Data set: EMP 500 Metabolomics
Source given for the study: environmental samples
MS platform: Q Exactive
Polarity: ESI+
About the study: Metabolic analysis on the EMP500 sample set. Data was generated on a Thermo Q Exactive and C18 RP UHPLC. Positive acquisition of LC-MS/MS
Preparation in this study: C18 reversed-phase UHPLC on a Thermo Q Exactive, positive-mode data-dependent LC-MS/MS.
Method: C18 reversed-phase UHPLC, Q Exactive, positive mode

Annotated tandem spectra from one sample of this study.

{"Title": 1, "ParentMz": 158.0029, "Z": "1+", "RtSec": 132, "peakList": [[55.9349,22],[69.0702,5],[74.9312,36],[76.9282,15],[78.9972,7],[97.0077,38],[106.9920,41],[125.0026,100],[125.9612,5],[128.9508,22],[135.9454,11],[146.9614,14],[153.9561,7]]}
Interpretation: Not annotated.

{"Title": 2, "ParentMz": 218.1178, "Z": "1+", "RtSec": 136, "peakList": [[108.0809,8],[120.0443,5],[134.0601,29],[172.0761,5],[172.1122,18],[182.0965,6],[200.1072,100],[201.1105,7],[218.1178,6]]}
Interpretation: Likely formula C13H15NO2 ([M+H]+, ion C13H16NO2+).
Possible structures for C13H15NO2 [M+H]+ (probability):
  4-(1H-indol-3-yl)-3-methylbutanoic acid, CC(CC(=O)O)Cc1c[nH]c2ccccc12 (0.14)
  1-hydroxy-1-(1H-indol-3-yl)-3-methylbutan-2-one, CC(C)C(=O)C(O)c1c[nH]c2ccccc12 (0.11)
  not listed (0.75)
Peak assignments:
  m/z 108.0809 C7H10N+
  m/z 120.0443 C7H6NO+
  m/z 134.0601 C8H8NO+
  m/z 172.0761 C11H10NO+
  m/z 172.1122 C12H14N+
  m/z 182.0965 C13H12N+
  m/z 200.1072 C13H14NO+
  m/z 218.1178 C13H16NO2+ (precursor)

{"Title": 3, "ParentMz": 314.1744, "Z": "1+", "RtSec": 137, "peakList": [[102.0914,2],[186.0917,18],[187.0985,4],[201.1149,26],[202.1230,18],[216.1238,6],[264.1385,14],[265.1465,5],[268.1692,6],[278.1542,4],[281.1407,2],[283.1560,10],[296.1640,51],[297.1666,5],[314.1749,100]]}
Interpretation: The ion is C19H24NO3+.
Peak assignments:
  m/z 102.0914 C5H12NO+
  m/z 186.0917 C12H12NO+
  m/z 201.1149 C13H15NO+•
  m/z 202.1230 C13H16NO+
  m/z 264.1385 C18H18NO+
  m/z 268.1692 C18H22NO+
  m/z 278.1542 C19H20NO+
  m/z 283.1560 C18H21NO2+•
  m/z 296.1640 C19H22NO2+
  m/z 314.1749 C19H24NO3+ (precursor)

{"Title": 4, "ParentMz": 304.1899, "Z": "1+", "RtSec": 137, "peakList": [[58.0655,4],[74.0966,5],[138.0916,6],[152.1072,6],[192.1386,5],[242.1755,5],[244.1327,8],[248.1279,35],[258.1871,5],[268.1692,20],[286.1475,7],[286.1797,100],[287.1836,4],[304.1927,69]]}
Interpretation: Ion formula probably C18H26NO3+.
Peak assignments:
  m/z 58.0655 C3H8N+
  m/z 74.0966 C4H12N+
  m/z 138.0916 C8H12NO+
  m/z 152.1072 C9H14NO+
  m/z 192.1386 C12H18NO+
  m/z 244.1327 C15H18NO2+
  m/z 248.1279 C14H18NO3+
  m/z 268.1692 C18H22NO+
  m/z 286.1797 C18H24NO2+
  m/z 304.1927 C18H26NO3+ (precursor)

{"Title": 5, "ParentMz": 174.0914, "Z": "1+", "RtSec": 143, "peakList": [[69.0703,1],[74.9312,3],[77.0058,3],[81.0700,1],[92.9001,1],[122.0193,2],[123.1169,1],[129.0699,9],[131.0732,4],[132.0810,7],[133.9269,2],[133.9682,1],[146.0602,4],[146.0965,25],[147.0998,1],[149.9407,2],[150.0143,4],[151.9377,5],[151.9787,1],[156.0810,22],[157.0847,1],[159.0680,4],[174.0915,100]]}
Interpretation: The ion is C11H12NO+.
Peak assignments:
  m/z 69.0703 C5H9+
  m/z 81.0700 C6H9+
  m/z 129.0699 C10H9+
  m/z 131.0732 C9H9N+•
  m/z 132.0810 C9H10N+
  m/z 146.0602 C9H8NO+
  m/z 146.0965 C10H12N+
  m/z 156.0810 C11H10N+
  m/z 159.0680 C10H9NO+•
  m/z 174.0915 C11H12NO+ (precursor)

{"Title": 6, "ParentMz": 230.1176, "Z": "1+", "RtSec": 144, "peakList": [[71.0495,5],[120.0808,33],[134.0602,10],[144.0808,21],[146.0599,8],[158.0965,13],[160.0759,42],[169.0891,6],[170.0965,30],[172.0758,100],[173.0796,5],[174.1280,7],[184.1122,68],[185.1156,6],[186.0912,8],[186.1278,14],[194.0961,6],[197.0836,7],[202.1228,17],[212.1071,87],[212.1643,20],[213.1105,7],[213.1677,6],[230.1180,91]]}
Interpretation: Likely formula C14H15NO2 ([M+H]+, ion C14H16NO2+).
Peak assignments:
  m/z 71.0495 C4H7O+
  m/z 120.0808 C8H10N+
  m/z 134.0602 C8H8NO+
  m/z 144.0808 C10H10N+
  m/z 146.0599 C9H8NO+
  m/z 158.0965 C11H12N+
  m/z 160.0759 C10H10NO+
  m/z 170.0965 C12H12N+
  m/z 172.0758 C11H10NO+
  m/z 174.1280 C12H16N+
  m/z 184.1122 C13H14N+
  m/z 186.0912 C12H12NO+
  m/z 186.1278 C13H16N+
  m/z 194.0961 C14H12N+
  m/z 202.1228 C13H16NO+
  m/z 212.1071 C14H14NO+
  m/z 230.1180 C14H16NO2+ (precursor)

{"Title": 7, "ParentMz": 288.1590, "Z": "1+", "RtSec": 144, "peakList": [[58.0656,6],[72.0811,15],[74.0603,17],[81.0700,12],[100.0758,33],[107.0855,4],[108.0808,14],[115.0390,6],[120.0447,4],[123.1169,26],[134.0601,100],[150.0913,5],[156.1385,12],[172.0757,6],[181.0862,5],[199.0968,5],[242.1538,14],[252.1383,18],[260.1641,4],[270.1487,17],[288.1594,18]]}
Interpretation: Likely formula C17H21NO3 ([M+H]+, ion C17H22NO3+).
Peak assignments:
  m/z 58.0656 C3H8N+
  m/z 72.0811 C4H10N+
  m/z 74.0603 C3H8NO+
  m/z 81.0700 C6H9+
  m/z 100.0758 C5H10NO+
  m/z 107.0855 C8H11+
  m/z 108.0808 C7H10N+
  m/z 115.0390 C5H7O3+
  m/z 120.0447 C7H6NO+
  m/z 123.1169 C9H15+
  m/z 134.0601 C8H8NO+
  m/z 150.0913 C9H12NO+
  m/z 156.1385 C9H18NO+
  m/z 172.0757 C11H10NO+
  m/z 181.0862 C10H13O3+
  m/z 242.1538 C16H20NO+
  m/z 252.1383 C17H18NO+
  m/z 260.1641 C16H22NO2+
  m/z 270.1487 C17H20NO2+
  m/z 288.1594 C17H22NO3+ (precursor)

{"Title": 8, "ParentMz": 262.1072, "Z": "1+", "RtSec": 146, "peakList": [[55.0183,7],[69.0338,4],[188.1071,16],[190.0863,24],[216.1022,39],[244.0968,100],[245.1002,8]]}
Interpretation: Likely formula C14H15NO4 ([M+H]+, ion C14H16NO4+).
Peak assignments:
  m/z 55.0183 C3H3O+
  m/z 69.0338 C4H5O+
  m/z 188.1071 C12H14NO+
  m/z 190.0863 C11H12NO2+
  m/z 216.1022 C13H14NO2+
  m/z 244.0968 C14H14NO3+

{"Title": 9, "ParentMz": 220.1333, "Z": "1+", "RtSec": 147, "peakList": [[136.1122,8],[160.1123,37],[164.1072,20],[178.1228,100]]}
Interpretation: The ion is C13H18NO2+.
Peak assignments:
  m/z 136.1122 C9H14N+
  m/z 160.1123 C11H14N+
  m/z 164.1072 C10H14NO+
  m/z 178.1228 C11H16NO+

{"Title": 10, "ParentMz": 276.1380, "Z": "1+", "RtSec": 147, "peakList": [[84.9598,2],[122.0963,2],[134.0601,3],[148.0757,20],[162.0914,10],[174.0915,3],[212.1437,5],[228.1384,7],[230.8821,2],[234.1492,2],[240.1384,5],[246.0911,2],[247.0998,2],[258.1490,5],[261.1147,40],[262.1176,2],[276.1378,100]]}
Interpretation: Ion formula probably C19H18NO+.
Peak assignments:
  m/z 122.0963 C8H12N+
  m/z 134.0601 C8H8NO+
  m/z 148.0757 C9H10NO+
  m/z 162.0914 C10H12NO+
  m/z 174.0915 C11H12NO+
  m/z 246.0911 C17H12NO+
  m/z 261.1147 C18H15NO+•
  m/z 276.1378 C19H18NO+ (precursor)

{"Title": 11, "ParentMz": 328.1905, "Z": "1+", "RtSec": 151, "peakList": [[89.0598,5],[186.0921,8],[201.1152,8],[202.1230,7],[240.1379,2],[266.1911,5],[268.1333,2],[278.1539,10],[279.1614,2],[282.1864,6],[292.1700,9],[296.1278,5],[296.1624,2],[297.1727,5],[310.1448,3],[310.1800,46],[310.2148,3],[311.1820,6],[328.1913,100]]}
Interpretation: The ion is C20H26NO3+.
Peak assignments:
  m/z 186.0921 C12H12NO+
  m/z 201.1152 C13H15NO+•
  m/z 202.1230 C13H16NO+
  m/z 240.1379 C16H18NO+
  m/z 266.1911 C19H24N+
  m/z 268.1333 C17H18NO2+
  m/z 278.1539 C19H20NO+
  m/z 282.1864 C19H24NO+
  m/z 292.1700 C20H22NO+
  m/z 297.1727 C19H23NO2+•
  m/z 310.1800 C20H24NO2+
  m/z 328.1913 C20H26NO3+ (precursor)

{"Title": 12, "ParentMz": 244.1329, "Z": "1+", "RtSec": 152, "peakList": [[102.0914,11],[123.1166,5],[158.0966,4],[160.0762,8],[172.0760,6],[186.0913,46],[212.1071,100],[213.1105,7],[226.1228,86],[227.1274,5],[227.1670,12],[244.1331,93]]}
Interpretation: The ion is C15H18NO2+.
Peak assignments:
  m/z 102.0914 C5H12NO+
  m/z 123.1166 C9H15+
  m/z 158.0966 C11H12N+
  m/z 160.0762 C10H10NO+
  m/z 172.0760 C11H10NO+
  m/z 186.0913 C12H12NO+
  m/z 212.1071 C14H14NO+
  m/z 226.1228 C15H16NO+
  m/z 244.1331 C15H18NO2+ (precursor)
